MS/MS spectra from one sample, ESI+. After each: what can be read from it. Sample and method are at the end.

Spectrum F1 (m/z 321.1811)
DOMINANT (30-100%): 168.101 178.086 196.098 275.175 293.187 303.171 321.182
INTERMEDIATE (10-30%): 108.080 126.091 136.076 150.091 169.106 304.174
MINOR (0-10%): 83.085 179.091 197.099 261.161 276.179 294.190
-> C17H25N2O4+; most likely C17H24N2O4 as [M+H]+. No structure assigned. Retention 2.8 min.
Fragment ions: 321.182: C17H25N2O4+ (precursor); 303.171: C17H23N2O3+ (loss of H2O); 275.175: C16H23N2O2+ (loss of CH2O2); 178.086: C10H12NO2+; 168.101: C9H14NO2+; 150.091: C9H12NO+; 136.076: C8H10NO+; 126.091: C7H12NO+; 108.080: C7H10N+; 83.085: C6H11+

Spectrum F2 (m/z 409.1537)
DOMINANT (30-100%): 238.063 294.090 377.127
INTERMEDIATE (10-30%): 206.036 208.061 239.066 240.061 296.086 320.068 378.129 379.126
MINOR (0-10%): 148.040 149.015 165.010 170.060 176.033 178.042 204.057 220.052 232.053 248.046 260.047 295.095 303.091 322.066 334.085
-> Neutral formula C20H25ClN2O5 ([M+H]+); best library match amlodipine, SMILES CCOC(=O)C1=C(COCCN)NC(C)=C(C(=O)OC)C1c1ccccc1Cl. Ambiguous: CCOC(=O)C1=C(COCCN)N=C(C)C(C(=O)OC)C1c1ccccc1Cl fits too. Retention 3.1 min.
Fragment ions: 320.068: C16H15ClNO4+ (loss of C4H11NO); 294.090: C18H15ClN2+•; 260.047: C14H11ClNO2+; 248.046: C13H11ClNO2+; 238.063: C12H13ClNO2+; 232.053: C13H11ClNO+; 220.052: C12H11ClNO+; 206.036: C11H9ClNO+; 204.057: C12H11ClN+; 170.060: C11H8NO+; 165.010: C9H6ClO+; 149.015: C9H6Cl+

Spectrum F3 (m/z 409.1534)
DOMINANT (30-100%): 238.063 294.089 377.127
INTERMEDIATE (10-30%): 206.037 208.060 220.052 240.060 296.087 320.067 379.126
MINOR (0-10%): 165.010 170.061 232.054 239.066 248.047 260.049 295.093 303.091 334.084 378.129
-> Putatively amlodipine (C20H25ClN2O5, [M+H]+): CCOC(=O)C1=C(COCCN)NC(C)=C(C(=O)OC)C1c1ccccc1Cl Could also be CCOC(=O)C1=C(COCCN)N=C(C)C(C(=O)OC)C1c1ccccc1Cl. Retention 3.1 min.
Fragment ions: 377.127: C19H22ClN2O4+ (loss of CH4O); 334.084: C17H17ClNO4+ (loss of C3H9NO); 320.067: C16H15ClNO4+ (loss of C4H11NO); 294.089: C15H17ClNO3+; 248.047: C13H11ClNO2+; 238.063: C12H13ClNO2+; 220.052: C12H11ClNO+; 208.060: C10H10NO4+; 165.010: C9H6ClO+

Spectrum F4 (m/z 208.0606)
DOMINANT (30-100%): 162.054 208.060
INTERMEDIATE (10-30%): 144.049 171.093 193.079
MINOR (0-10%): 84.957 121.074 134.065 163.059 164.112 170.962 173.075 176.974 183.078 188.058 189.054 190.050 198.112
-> Ion formula C10H10NO4+; adduct and structure open. Retention 1.4 min.
Fragment ions: 208.060: C10H10NO4+ (precursor); 190.050: C10H8NO3+ (loss of H2O); 162.054: C9H8NO2+ (loss of CH2O2)

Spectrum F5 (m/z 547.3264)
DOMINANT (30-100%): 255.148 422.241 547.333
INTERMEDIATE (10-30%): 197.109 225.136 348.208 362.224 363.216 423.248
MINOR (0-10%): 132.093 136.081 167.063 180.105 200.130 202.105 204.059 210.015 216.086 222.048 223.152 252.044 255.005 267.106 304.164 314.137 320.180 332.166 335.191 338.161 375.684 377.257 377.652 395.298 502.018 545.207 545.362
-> No confident match or formula. Retention 3.5 min.

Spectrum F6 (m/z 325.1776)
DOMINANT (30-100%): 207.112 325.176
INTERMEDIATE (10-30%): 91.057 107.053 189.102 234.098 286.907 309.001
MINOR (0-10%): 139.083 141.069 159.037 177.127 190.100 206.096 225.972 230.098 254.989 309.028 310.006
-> Unassigned. Retention 1.8 min.

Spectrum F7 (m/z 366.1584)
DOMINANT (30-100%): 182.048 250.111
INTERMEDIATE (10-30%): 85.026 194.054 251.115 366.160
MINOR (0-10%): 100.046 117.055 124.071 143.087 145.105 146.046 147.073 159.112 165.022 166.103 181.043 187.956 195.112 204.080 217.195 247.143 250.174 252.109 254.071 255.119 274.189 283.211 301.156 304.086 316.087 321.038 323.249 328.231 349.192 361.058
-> No annotation. Retention 3.2 min.

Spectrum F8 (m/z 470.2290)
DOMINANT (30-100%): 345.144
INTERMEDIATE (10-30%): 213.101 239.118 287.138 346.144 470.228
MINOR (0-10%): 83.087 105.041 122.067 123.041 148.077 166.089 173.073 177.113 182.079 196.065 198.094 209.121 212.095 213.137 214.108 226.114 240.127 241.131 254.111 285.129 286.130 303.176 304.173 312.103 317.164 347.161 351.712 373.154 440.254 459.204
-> Not annotated. Retention 2.9 min.

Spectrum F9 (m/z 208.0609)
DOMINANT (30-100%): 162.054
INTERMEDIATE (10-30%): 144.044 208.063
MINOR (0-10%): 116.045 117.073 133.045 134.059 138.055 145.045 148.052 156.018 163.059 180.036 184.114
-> C10H10NO4+; most likely C10H9NO4 as [M+H]+. No structure assigned. Retention 1.5 min.
Fragment ions: 162.054: C9H8NO2+ (loss of CH2O2); 144.044: C9H6NO+ (loss of CH2O2 + H2O); 138.055: C7H8NO2+ (loss of C3H2O2); 134.059: C8H8NO+ (loss of C2H2O3)
Structure candidates for C10H9NO4 [M+H]+, most likely first: 2-(7-hydroxy-2-oxo-1,3-dihydroindol-3-yl)acetic acid, O=C(O)CC1C(=O)Nc2c(O)cccc21: 0.14; 2-(6-hydroxy-2-oxo-1,3-dihydroindol-3-yl)acetic acid, O=C(O)CC1C(=O)Nc2cc(O)ccc21: 0.05; 2-(5-hydroxy-2-oxo-1,3-dihydroindol-3-yl)acetic acid, O=C(O)CC1C(=O)Nc2ccc(O)cc21 (in silico): 0.03; other: 0.78

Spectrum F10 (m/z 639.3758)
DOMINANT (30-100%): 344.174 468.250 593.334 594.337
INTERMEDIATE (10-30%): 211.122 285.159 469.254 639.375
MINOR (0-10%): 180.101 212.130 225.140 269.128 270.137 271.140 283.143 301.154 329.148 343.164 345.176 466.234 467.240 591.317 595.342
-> C35H51N4O7+; most likely C35H50N4O7 as [M+H]+. No structure assigned. Likely class: Tetrapyrroles and derivatives. Retention 2.9 min.
Fragment ions: 639.375: C35H51N4O7+ (precursor); 593.334: C33H45N4O6+ (loss of C2H6O); 591.317: C33H43N4O6+ (loss of C2H8O); 466.234: C26H32N3O5+; 344.174: C22H22N3O+; 343.164: C19H23N2O4+; 329.148: C18H21N2O4+; 301.154: C17H21N2O3+; 285.159: C17H21N2O2+; 269.128: C16H17N2O2+; 211.122: C14H15N2+

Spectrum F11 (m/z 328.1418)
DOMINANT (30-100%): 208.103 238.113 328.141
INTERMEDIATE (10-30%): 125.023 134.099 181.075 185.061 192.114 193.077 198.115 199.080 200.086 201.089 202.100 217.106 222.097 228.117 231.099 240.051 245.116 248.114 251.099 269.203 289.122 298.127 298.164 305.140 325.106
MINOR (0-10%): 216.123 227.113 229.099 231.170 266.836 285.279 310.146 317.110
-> No confident match or formula. Retention 3.4 min.

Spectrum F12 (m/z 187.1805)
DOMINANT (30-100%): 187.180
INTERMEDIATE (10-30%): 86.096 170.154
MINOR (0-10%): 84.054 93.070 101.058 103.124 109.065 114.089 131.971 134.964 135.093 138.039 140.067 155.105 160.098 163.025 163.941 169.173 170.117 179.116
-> C10H23N2O+; most likely C10H22N2O as [M+H]+. No structure assigned. Retention 1.1 min.
Fragment ions: 187.180: C10H23N2O+ (precursor); 170.154: C10H20NO+ (loss of NH3); 103.124: C5H15N2+ (loss of C5H8O); 93.070: C7H9+ (loss of C3H14N2O); 86.096: C5H12N+
Structure candidates for C10H22N2O [M+H]+, most likely first: C5:0 Cadaverine, CCCCC(=O)NCCCCCN (in silico): 0.07; N-(3-aminopropyl)heptanamide, CCCCCCC(=O)NCCCN (in silico): 0.04; other: 0.89

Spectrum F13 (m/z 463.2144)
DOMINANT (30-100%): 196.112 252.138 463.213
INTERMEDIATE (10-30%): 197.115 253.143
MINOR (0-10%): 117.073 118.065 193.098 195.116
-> [M+H]+ of C28H31ClN2O2: desmethyl loperamide, CNC(=O)C(CCN1CCC(O)(c2ccc(Cl)cc2)CC1)(c1ccccc1)c1ccccc1. Retention 3.3 min.
Fragment ions: 463.213: C28H32ClN2O2+ (precursor); 252.138: C17H18NO+; 196.112: C14H14N+; 195.116: C15H15+; 193.098: C9H18ClO2+; 118.065: C8H8N+
Structure candidates for C28H31ClN2O2 [M+H]+, most likely first: desmethyl loperamide, CNC(=O)C(CCN1CCC(O)(c2ccc(Cl)cc2)CC1)(c1ccccc1)c1ccccc1: 0.94; other: 0.06

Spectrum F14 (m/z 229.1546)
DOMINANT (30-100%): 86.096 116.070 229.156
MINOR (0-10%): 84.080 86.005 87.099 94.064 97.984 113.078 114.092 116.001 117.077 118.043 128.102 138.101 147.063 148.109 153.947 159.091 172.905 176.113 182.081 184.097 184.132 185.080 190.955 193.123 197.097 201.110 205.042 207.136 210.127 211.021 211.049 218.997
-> C11H21N2O3+; most likely C11H20N2O3 as [M+H]+. No structure assigned. Retention 1.0 min.
Fragment ions: 229.156: C11H21N2O3+ (precursor); 184.132: C10H18NO2+ (loss of CH3NO); 184.097: C9H14NO3+ (loss of C2H7N); 159.091: C10H11N2+ (loss of CH10O3); 116.070: C5H10NO2+; 94.064: C6H8N+; 86.096: C5H12N+; 84.080: C5H10N+
Structure candidates for C11H20N2O3 [M+H]+, most likely first: H-Ile-Pro-OH, CCC(C)C(N)C(=O)N1CCCC1C(=O)O: 0.19; Leucylproline, CC(C)CC(N)C(=O)N1CCCC1C(=O)O: 0.14; other: 0.67

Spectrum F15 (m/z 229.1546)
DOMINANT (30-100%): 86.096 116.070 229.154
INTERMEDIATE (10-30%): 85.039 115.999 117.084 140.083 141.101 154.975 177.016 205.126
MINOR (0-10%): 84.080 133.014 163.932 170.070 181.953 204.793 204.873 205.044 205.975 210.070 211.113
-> C11H21N2O3+; most likely C11H20N2O3 as [M+H]+. No structure assigned. Retention 1.2 min.
Fragment ions: 229.154: C11H21N2O3+ (precursor); 141.101: C7H13N2O+ (loss of C4H8O2); 116.070: C5H10NO2+; 86.096: C5H12N+; 85.039: C3H5N2O+; 84.080: C5H10N+
Structure candidates for C11H20N2O3 [M+H]+, most likely first: H-Ile-Pro-OH, CCC(C)C(N)C(=O)N1CCCC1C(=O)O: 0.12; Leucylproline, CC(C)CC(N)C(=O)N1CCCC1C(=O)O: 0.11; other: 0.77

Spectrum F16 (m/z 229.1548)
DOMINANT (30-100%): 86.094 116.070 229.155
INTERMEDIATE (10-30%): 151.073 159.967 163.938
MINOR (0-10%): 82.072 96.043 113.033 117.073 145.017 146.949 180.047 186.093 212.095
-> C11H21N2O3+; most likely C11H20N2O3 as [M+H]+. No structure assigned. Retention 1.1 min.
Fragment ions: 229.155: C11H21N2O3+ (precursor); 116.070: C5H10NO2+; 113.033: C4H5N2O2+; 96.043: C5H6NO+
Structure candidates for C11H20N2O3 [M+H]+, most likely first: H-Ile-Pro-OH, CCC(C)C(N)C(=O)N1CCCC1C(=O)O: 0.20; Leucylproline, CC(C)CC(N)C(=O)N1CCCC1C(=O)O: 0.03; other: 0.77

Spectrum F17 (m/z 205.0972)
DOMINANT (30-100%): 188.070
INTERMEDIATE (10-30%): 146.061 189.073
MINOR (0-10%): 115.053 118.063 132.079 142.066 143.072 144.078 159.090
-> [M+H]+ of Tryptophan (C11H12N2O2); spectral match. NC(Cc1c[nH]c2ccccc12)C(=O)O Alternative with the same formula: O=C(O)CNCc1c[nH]c2ccccc12. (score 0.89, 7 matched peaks). Retention 1.0 min.
Fragment ions: 188.070: C11H10NO2+ (loss of NH3)

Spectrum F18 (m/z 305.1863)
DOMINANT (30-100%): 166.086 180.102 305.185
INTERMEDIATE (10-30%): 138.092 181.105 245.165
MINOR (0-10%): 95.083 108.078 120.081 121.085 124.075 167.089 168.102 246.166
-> Ion formula C17H25N2O3+; adduct and structure open. Retention 2.7 min.
Fragment ions: 305.185: C17H25N2O3+ (precursor); 245.165: C15H21N2O+ (loss of C2H4O2); 180.102: C10H14NO2+; 168.102: C9H14NO2+; 166.086: C9H12NO2+; 138.092: C8H12NO+; 124.075: C7H10NO+; 120.081: C8H10N+

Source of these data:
Sample origin: Homo sapiens
Instrument: maXis
Study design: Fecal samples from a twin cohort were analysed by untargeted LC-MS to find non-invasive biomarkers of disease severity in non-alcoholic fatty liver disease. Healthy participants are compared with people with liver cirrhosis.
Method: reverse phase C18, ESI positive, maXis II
Extract: methanol-water (1:1)
Clinical group: liver cirrhosis
Material: feces
Title: twin study
Tags: fecal, NAFLD, twins
